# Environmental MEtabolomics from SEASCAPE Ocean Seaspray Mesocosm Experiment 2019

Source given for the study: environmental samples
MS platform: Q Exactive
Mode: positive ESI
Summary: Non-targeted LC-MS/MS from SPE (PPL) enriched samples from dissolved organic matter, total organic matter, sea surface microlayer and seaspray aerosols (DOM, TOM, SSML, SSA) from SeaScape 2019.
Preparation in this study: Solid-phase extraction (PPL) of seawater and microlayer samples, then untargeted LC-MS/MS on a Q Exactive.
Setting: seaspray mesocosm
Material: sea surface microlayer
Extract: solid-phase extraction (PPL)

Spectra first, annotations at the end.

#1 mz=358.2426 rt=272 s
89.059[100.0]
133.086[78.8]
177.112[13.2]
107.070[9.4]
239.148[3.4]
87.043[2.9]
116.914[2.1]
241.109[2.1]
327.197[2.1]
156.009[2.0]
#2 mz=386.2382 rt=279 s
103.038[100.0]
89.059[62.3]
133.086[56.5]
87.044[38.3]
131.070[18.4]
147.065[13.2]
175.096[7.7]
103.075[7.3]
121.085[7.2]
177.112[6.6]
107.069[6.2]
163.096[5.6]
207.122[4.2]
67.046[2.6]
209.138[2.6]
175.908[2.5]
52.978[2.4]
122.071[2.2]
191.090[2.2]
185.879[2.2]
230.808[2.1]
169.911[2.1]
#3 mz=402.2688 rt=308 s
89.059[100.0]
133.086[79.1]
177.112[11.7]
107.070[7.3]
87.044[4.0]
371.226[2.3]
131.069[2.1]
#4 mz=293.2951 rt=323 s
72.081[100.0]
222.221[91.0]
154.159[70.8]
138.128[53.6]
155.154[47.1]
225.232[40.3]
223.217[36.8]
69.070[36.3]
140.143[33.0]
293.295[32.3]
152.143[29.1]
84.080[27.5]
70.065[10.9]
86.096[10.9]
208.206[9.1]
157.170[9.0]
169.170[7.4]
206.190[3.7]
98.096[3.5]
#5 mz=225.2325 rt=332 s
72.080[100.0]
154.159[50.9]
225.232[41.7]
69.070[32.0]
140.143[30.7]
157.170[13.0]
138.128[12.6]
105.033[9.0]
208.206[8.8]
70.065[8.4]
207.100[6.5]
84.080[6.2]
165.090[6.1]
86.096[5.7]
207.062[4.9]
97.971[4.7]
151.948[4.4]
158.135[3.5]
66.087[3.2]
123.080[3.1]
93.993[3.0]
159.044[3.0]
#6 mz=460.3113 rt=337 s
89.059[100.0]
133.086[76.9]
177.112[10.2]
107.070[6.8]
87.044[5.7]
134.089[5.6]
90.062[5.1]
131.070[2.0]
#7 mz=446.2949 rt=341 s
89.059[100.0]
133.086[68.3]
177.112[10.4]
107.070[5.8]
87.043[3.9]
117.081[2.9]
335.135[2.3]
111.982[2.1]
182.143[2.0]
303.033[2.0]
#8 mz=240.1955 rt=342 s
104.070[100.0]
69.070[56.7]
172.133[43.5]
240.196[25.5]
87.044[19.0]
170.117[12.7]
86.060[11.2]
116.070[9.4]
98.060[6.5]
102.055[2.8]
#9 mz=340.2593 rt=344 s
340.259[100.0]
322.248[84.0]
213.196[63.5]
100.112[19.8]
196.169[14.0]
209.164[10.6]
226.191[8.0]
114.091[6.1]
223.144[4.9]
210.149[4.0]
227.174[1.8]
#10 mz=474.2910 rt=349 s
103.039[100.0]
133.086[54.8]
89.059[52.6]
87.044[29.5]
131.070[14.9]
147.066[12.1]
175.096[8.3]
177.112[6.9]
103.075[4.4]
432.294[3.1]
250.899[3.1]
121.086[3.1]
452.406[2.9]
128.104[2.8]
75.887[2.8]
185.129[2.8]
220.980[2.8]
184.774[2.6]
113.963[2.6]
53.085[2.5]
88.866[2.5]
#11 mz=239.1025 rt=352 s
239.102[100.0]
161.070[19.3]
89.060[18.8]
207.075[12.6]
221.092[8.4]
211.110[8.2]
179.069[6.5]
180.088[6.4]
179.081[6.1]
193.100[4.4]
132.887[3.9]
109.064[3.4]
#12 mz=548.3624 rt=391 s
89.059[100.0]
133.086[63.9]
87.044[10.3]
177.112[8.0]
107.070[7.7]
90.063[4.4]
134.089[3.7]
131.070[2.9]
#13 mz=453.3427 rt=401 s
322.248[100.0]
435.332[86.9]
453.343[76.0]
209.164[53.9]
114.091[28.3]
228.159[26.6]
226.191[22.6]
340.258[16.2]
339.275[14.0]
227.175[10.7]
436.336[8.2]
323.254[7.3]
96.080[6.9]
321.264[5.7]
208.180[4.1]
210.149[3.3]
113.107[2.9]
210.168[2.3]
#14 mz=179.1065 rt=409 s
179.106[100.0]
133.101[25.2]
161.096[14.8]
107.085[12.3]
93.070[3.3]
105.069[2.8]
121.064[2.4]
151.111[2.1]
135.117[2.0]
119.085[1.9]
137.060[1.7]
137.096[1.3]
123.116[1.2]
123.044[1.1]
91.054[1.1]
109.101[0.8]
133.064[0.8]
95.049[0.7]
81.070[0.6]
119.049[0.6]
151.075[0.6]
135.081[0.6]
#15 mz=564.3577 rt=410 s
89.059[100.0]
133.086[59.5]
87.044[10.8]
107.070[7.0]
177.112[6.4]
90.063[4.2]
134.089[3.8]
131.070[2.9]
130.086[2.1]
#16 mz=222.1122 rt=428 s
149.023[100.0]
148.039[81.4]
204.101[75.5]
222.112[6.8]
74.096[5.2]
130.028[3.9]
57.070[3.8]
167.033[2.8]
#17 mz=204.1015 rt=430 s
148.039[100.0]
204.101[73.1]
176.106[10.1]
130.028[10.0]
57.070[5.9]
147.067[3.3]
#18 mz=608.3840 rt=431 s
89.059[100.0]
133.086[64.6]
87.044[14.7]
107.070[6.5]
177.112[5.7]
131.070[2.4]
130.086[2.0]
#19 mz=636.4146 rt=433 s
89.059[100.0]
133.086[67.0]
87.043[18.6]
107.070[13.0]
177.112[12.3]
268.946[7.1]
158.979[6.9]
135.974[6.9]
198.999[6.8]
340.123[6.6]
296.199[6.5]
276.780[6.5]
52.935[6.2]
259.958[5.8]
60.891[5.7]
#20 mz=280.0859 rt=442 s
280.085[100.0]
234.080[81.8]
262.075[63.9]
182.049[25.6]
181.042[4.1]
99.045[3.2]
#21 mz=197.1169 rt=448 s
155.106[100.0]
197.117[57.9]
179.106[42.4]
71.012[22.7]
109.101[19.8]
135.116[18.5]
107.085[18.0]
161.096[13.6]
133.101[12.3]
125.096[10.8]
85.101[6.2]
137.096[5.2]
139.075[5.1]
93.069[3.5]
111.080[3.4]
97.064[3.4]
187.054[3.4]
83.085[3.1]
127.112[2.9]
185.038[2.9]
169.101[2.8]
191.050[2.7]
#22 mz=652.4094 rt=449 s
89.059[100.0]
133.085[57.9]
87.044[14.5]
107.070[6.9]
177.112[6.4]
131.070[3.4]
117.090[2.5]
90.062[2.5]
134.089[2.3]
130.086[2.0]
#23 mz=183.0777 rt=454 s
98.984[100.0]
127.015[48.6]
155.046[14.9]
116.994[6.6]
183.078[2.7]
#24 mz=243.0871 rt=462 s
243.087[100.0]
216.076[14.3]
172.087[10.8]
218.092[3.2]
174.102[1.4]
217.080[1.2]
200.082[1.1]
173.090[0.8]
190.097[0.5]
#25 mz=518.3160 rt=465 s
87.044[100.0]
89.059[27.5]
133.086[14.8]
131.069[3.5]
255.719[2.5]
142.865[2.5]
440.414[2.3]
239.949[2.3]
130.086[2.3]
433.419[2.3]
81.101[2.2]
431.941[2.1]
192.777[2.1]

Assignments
1 (358.2426): Likely formula C15H32O8 ([M+NH4]+, ion C15H36NO8+). Likely class: Organooxygen compounds.
Chance of each structure for C15H32O8 [M+NH4]+: COCCOCCOCCOCCOCCOCCOCCO, p=30%; OCCCOCCOCCOCCOCCOCCOCCO, p=19%; CC(O)COCCOCCOCCOCCOCCOCCO, p=17%; CC(CO)OCCOCCOCCOCCOCCOCCO (in silico), p=3%; none of these, p=31%
Fragment ions: m/z 89.059 C4H9O2+; m/z 107.070 C4H11O3+; m/z 133.086 C6H13O3+; m/z 177.112 C8H17O4+
2 (386.2382): Likely formula C16H32O9 ([M+NH4]+, ion C16H36NO9+). Likely class: Carboxylic acids and derivatives.
Chance of each structure for C16H32O9 [M+NH4]+: CCOC(=O)COCCOCCOCCOCCOCCOCCO, p=47%; COC(=O)CCOCCOCCOCCOCCOCCOCCO, p=4%; OCCOCCOCCOC=COCCOCCOCCOCCO (in silico), p=3%; none of these, p=46%
Fragment ions: m/z 87.044 C4H7O2+; m/z 89.059 C4H9O2+; m/z 103.038 C4H7O3+; m/z 103.075 C5H11O2+; m/z 107.069 C4H11O3+; m/z 121.085 C5H13O3+; m/z 131.070 C6H11O3+; m/z 133.086 C6H13O3+; m/z 147.065 C6H11O4+; m/z 163.096 C7H15O4+; m/z 175.096 C8H15O4+; m/z 177.112 C8H17O4+; m/z 207.122 C9H19O5+
3 (402.2688): Likely formula C17H36O9 ([M+NH4]+, ion C17H40NO9+). Likely class: Organooxygen compounds.
Chance of each structure for C17H36O9 [M+NH4]+: COCCOCCOCCOCCOCCOCCOCCOCCO, p=23%; OCCOCCOCCOCCCOCCOCCOCCOCCO (in silico), p=6%; OCCOCCOCCCOCCOCCOCCOCCOCCO (in silico), p=3%; none of these, p=68%
Fragment ions: m/z 87.044 C4H7O2+; m/z 89.059 C4H9O2+; m/z 107.070 C4H11O3+; m/z 133.086 C6H13O3+; m/z 177.112 C8H17O4+
4 (293.2951): The ion is C19H37N2+.
Fragment ions: m/z 69.070 C5H9+; m/z 70.065 C4H8N+; m/z 72.081 C4H10N+; m/z 84.080 C5H10N+; m/z 86.096 C5H12N+; m/z 138.128 C9H16N+; m/z 140.143 C9H18N+; m/z 152.143 C10H18N+; m/z 154.159 C10H20N+; m/z 155.154 C9H19N2+; m/z 157.170 C9H21N2+; m/z 169.170 C10H21N2+; m/z 208.206 C14H26N+ (C5H11N lost); m/z 222.221 C15H28N+ (C4H9N lost); m/z 223.217 C14H27N2+ (C5H10 lost); m/z 225.232 C14H29N2+ (C5H8 lost); m/z 293.295 precursor
5 (225.2325): The ion is C14H29N2+. Likely class: Organonitrogen compounds.
Fragment ions: m/z 69.070 C5H9+; m/z 70.065 C4H8N+; m/z 72.080 C4H10N+; m/z 84.080 C5H10N+; m/z 86.096 C5H12N+; m/z 138.128 C9H16N+ (C5H13N lost); m/z 140.143 C9H18N+ (C5H11N lost); m/z 154.159 C10H20N+ (C4H9N lost); m/z 157.170 C9H21N2+ (C5H8 lost); m/z 208.206 C14H26N+ (NH3 lost); m/z 225.232 precursor
6 (460.3113): Likely formula C20H42O10 ([M+NH4]+, ion C20H46NO10+). Likely class: Organooxygen compounds.
Chance of each structure for C20H42O10 [M+NH4]+: OCCOCCOCCOCCOCCCCOCCOCCOCCOCCO, p=48%; PEG-10EO, CCOCCOCCOCCOCCOCCOCCOCCOCCOCCO, p=8%; none of these, p=44%
Fragment ions: m/z 87.044 C4H7O2+; m/z 89.059 C4H9O2+; m/z 107.070 C4H11O3+; m/z 133.086 C6H13O3+; m/z 177.112 C8H17O4+
7 (446.2949): Likely formula C19H40O10 ([M+NH4]+, ion C19H44NO10+). Likely class: Organooxygen compounds.
Chance of each structure for C19H40O10 [M+NH4]+: CC(O)COCCOCCOCCOCCOCCOCCOCCOCCO, p=27%; CC(CO)OCCOCCOCCOCCOCCOCCOCCOCCO (in silico), p=9%; nonaethylene glycol monomethyl ether, COCCOCCOCCOCCOCCOCCOCCOCCOCCO, p=7%; OCCCOCCOCCOCCOCCOCCOCCOCCOCCO (in silico), p=4%; none of these, p=53%
Fragment ions: m/z 89.059 C4H9O2+; m/z 107.070 C4H11O3+; m/z 133.086 C6H13O3+; m/z 177.112 C8H17O4+
8 (240.1955): The ion is C14H26NO2+.
Fragment ions: m/z 69.070 C5H9+; m/z 86.060 C4H8NO+; m/z 87.044 C4H7O2+; m/z 98.060 C5H8NO+; m/z 104.070 C4H10NO2+; m/z 116.070 C5H10NO2+; m/z 170.117 C9H16NO2+ (C5H10 lost); m/z 172.133 C9H18NO2+ (C5H8 lost); m/z 240.196 precursor
9 (340.2593): Likely formula C18H33N3O3 ([M+H]+, ion C18H34N3O3+).
Chance of each structure for C18H33N3O3 [M+H]+: O=C1CCCCCNC(=O)CCCCC(=O)NCCCCCCN1 (in silico), p=17%; O=C1CCCCCNC(=O)CCCCCNC(=O)CCCCCN1, p=12%; none of these, p=71%
Fragment ions: m/z 100.112 C6H14N+; m/z 114.091 C6H12NO+; m/z 196.169 C12H22NO+; m/z 209.164 C12H21N2O+; m/z 210.149 C12H20NO2+; m/z 213.196 C12H25N2O+; m/z 223.144 C12H19N2O2+; m/z 226.191 C12H24N3O+; m/z 322.248 C18H32N3O2+ (H2O lost); m/z 340.259 precursor
10 (474.2910): Likely formula C20H40O11 ([M+NH4]+, ion C20H44NO11+).
Chance of each structure for C20H40O11 [M+NH4]+: CCOC(=O)COCCOCCOCCOCCOCCOCCOCCOCCO (in silico), p=19%; none of these, p=81%
Fragment ions: m/z 87.044 C4H7O2+; m/z 89.059 C4H9O2+; m/z 103.039 C4H7O3+; m/z 103.075 C5H11O2+; m/z 131.070 C6H11O3+; m/z 133.086 C6H13O3+; m/z 147.066 C6H11O4+; m/z 175.096 C8H15O4+; m/z 177.112 C8H17O4+
11 (239.1025): The ion is C11H15N2O4+.
Chance of each structure for C11H14N2O4 [M+H]+: Methyl 3-hydroxy-2-(picolinamido)butanoate, COC(=O)C(NC(=O)c1ccccn1)C(C)O, p=20%; 3-[5-(3-methoxy-3-oxopropyl)pyrazin-2-yl]propanoic acid, COC(=O)CCc1cnc(CCC(=O)O)cn1, p=6%; none of these, p=74%
Fragment ions: m/z 89.060 C4H9O2+; m/z 109.064 C7H9O+; m/z 161.070 C9H9N2O+ (C2H6O3 lost); m/z 179.069 C10H11O3+ (CH4N2O lost); m/z 179.081 C9H11N2O2+ (C2H4O2 lost); m/z 180.088 C9H12N2O2+•; m/z 221.092 C11H13N2O3+ (H2O lost); m/z 239.102 precursor
12 (548.3624): Likely formula C24H50O12 ([M+NH4]+, ion C24H54NO12+). Likely class: Organooxygen compounds.
Chance of each structure for C24H50O12 [M+NH4]+: CCOCCOCCOCCOCCOCCOCCOCCOCCOCCOCCOCCO (in silico), p=13%; none of these, p=87%
Fragment ions: m/z 87.044 C4H7O2+; m/z 89.059 C4H9O2+; m/z 107.070 C4H11O3+; m/z 133.086 C6H13O3+; m/z 177.112 C8H17O4+
13 (453.3427): The ion is C24H45N4O4+. Likely class: Lactams.
Fragment ions: m/z 96.080 C6H10N+; m/z 114.091 C6H12NO+; m/z 208.180 C12H22N3+; m/z 209.164 C12H21N2O+; m/z 226.191 C12H24N3O+; m/z 227.175 C12H23N2O2+; m/z 228.159 C12H22NO3+; m/z 321.264 C18H33N4O+; m/z 322.248 C18H32N3O2+; m/z 339.275 C18H35N4O2+; m/z 340.258 C18H34N3O3+; m/z 435.332 C24H43N4O3+ (H2O lost); m/z 453.343 precursor
14 (179.1065): The ion is C11H15O2+.
Fragment ions: m/z 91.054 C7H7+ (C4H8O2 lost); m/z 93.070 C7H9+ (C4H6O2 lost); m/z 105.069 C8H9+ (C3H6O2 lost); m/z 107.085 C8H11+ (C3H4O2 lost); m/z 119.085 C9H11+ (C2H4O2 lost); m/z 121.064 C8H9O+ (C3H6O lost); m/z 123.044 C7H7O2+ (C4H8 lost); m/z 123.116 C9H15+ (C2O2 lost); m/z 133.101 C10H13+ (CH2O2 lost); m/z 135.117 C10H15+ (CO2 lost); m/z 137.060 C8H9O2+ (C3H6 lost); m/z 137.096 C9H13O+ (C2H2O lost); m/z 151.111 C10H15O+ (CO lost); m/z 161.096 C11H13O+ (H2O lost); m/z 179.106 precursor
15 (564.3577): [M+NH4]+ of C24H50O13. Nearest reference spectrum dodecaethylene glycol, OCCOCCOCCOCCOCCOCCOCCOCCOCCOCCOCCOCCO; the fit is partial, so an isomer is as likely. Compound class: Organic oxygen compounds > Organooxygen compounds.
Fragment ions: m/z 87.044 C4H7O2+; m/z 89.059 C4H9O2+; m/z 131.070 C6H11O3+; m/z 133.086 C6H13O3+; m/z 177.112 C8H17O4+
16 (222.1122): Likely formula C12H15NO3 ([M+H]+, ion C12H16NO3+). Likely class: Benzene and substituted derivatives.
Chance of each structure for C12H15NO3 [M+H]+: 2-(butylcarbamoyl)benzoic acid, CCCCNC(=O)c1ccccc1C(=O)O, p=12%; 2-(2-methylpropylcarbamoyl)benzoic acid, CC(C)CNC(=O)c1ccccc1C(=O)O, p=9%; none of these, p=79%
Fragment ions: m/z 74.096 C4H12N+; m/z 148.039 C8H6NO2+ (C4H10O lost); m/z 149.023 C8H5O3+ (C4H11N lost); m/z 204.101 C12H14NO2+ (H2O lost); m/z 222.112 precursor
17 (204.1015): The ion is C12H14NO2+.
Fragment ions: m/z 57.070 C4H9+; m/z 148.039 C8H6NO2+ (C4H8 lost); m/z 176.106 C11H14NO+ (CO lost); m/z 204.101 precursor
18 (608.3840): C26H54O14, seen as [M+NH4]+; assigned to HO-PEG13-OH, OCCOCCOCCOCCOCCOCCOCCOCCOCCOCCOCCOCCOCCO. Likely class: Organooxygen compounds.
Chance of each structure for C26H54O14 [M+NH4]+: HO-PEG13-OH, OCCOCCOCCOCCOCCOCCOCCOCCOCCOCCOCCOCCOCCO, p=97%; none of these, p=3%
Fragment ions: m/z 87.044 C4H7O2+; m/z 89.059 C4H9O2+ (*CCOCCO); m/z 107.070 C4H11O3+ (*OCCOCCO); m/z 133.086 C6H13O3+ (*CCOCCOCCO); m/z 177.112 C8H17O4+ (*CCOCCOCCOCCO)
19 (636.4146): Likely formula C28H58O14 ([M+NH4]+, ion C28H62NO14+). Likely class: Organooxygen compounds.
Chance of each structure for C28H58O14 [M+NH4]+: CCOCCOCCOCCOCCOCCOCCOCCOCCOCCOCCOCCOCCOCCO, p=19%; OCCOCCOCCOCCOCCOCCOCCCCOCCOCCOCCOCCOCCOCCO (in silico), p=13%; none of these, p=68%
Fragment ions: m/z 87.043 C4H7O2+; m/z 89.059 C4H9O2+; m/z 107.070 C4H11O3+; m/z 133.086 C6H13O3+; m/z 177.112 C8H17O4+; m/z 296.199 C20H26NO+; m/z 340.123 C12H22NO10+
20 (280.0859): Likely formula C11H13N5O2S ([M+H]+, ion C11H14N5O2S+). Likely class: Imidazopyrimidines.
Chance of each structure for C11H13N5O2S [M+H]+: CSc1nc(NCC=C(C)C(=O)O)c2[nH]cnc2n1 (in silico), p=22%; none of these, p=78%
Fragment ions: m/z 181.042 C8H9N2OS+ (C3H5N3O lost); m/z 182.049 C6H8N5S+ (C5H6O2 lost); m/z 234.080 C10H12N5S+ (CH2O2 lost); m/z 262.075 C11H12N5OS+ (H2O lost); m/z 280.085 precursor
21 (197.1169): The ion is C11H17O3+.
Fragment ions: m/z 71.012 C3H3O2+; m/z 85.101 C6H13+; m/z 107.085 C8H11+ (C3H6O3 lost); m/z 109.101 C8H13+ (C3H4O3 lost); m/z 125.096 C8H13O+ (C3H4O2 lost); m/z 133.101 C10H13+ (CH2O2 + H2O lost); m/z 135.116 C10H15+ (CH2O3 lost); m/z 137.096 C9H13O+ (C2H4O2 lost); m/z 139.075 C8H11O2+ (C3H6O lost); m/z 155.106 C9H15O2+ (C2H2O lost); m/z 161.096 C11H13O+ (2 H2O lost); m/z 179.106 C11H15O2+ (H2O lost); m/z 197.117 precursor
22 (652.4094): Tentative: HO-PEG14-OH (C28H58O15, [M+NH4]+), OCCOCCOCCOCCOCCOCCOCCOCCOCCOCCOCCOCCOCCOCCO, or a close isomer.
Fragment ions: m/z 87.044 C4H7O2+; m/z 89.059 C4H9O2+; m/z 117.090 C6H13O2+; m/z 131.070 C6H11O3+; m/z 133.085 C6H13O3+; m/z 177.112 C8H17O4+
23 (183.0777): C6H15O4P, seen as [M+H]+; assigned to Triethyl phosphate, CCOP(=O)(OCC)OCC. Likely class: Organic phosphoric acids and derivatives.
Chance of each structure for C6H15O4P [M+H]+: Triethyl phosphate, CCOP(=O)(OCC)OCC, p=98%; none of these, p=2%
Fragment ions: m/z 98.984 H4O4P+ (C6H12 lost); m/z 127.015 C2H8O4P+ (C4H8 lost); m/z 155.046 C4H12O4P+ (C2H4 lost); m/z 183.078 precursor
24 (243.0871): C12H10N4O2, seen as [M+H]+. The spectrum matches lumichrome, Cc1cc2nc3[nH]c(=O)[nH]c(=O)c3nc2cc1C (MSI level 2). Belongs to Organoheterocyclic compounds > Pteridines and derivatives.
Fragment ions: m/z 172.087 C10H10N3+ (C2HNO2 lost); m/z 200.082 C11H10N3O+ (HNCO lost); m/z 216.076 C11H10N3O2+ (HCN lost); m/z 243.087 precursor
25 (518.3160): Likely formula C22H44O12 ([M+NH4]+, ion C22H48NO12+). Likely class: Carboxylic acids and derivatives.
Chance of each structure for C22H44O12 [M+NH4]+: CC(=O)OCCOCCOCCOCCOCCOCCOCCOCCOCCOCCO (in silico), p=21%; COC(=O)CCOCCOCCOCCOCCOCCOCCOCCOCCOCCO, p=3%; none of these, p=76%
Fragment ions: m/z 87.044 C4H7O2+; m/z 89.059 C4H9O2+; m/z 133.086 C6H13O3+
